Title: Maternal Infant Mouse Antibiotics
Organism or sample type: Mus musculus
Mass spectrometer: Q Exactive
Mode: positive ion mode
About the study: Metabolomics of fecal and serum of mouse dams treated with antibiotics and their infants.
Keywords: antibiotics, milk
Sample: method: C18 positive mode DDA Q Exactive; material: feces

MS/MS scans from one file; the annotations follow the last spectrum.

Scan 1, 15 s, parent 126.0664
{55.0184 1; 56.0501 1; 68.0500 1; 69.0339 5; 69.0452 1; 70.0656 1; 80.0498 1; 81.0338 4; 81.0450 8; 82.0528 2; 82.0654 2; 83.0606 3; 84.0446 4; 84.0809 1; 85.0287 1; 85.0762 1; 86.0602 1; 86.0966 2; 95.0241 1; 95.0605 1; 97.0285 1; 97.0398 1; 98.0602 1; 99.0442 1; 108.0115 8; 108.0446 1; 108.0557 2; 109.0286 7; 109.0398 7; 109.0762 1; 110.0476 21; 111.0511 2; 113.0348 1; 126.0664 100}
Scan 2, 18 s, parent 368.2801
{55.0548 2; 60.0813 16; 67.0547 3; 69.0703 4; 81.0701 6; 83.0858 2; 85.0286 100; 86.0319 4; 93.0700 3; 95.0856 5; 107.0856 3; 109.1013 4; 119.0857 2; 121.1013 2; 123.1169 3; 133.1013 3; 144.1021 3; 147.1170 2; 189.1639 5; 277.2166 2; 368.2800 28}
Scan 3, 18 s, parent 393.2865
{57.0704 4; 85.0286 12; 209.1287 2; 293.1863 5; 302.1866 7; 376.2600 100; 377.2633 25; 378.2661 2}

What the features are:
1 (126.0664): C5H8N3O+; most likely C5H7N3O as [M+H]+. No structure assigned. (p = 0.96).
Possible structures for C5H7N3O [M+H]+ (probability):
  5-methylcytosine, Cc1cnc(=O)[nH]c1N, p=36%
  other, p=64%
2 (368.2801): CAR 14:2, C21H37NO4, [M+H]+; acylcarnitine by its class-specific fragments.
3 (393.2865): Ion formula probably C21H37N4O3+. Class: Benzene and substituted derivatives.
Possible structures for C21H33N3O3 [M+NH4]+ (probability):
  CC(C)(C)C(=O)Nc1cc(NC(=O)C(C)(C)C)cc(NC(=O)C(C)(C)C)c1, p=33%
  other, p=67%
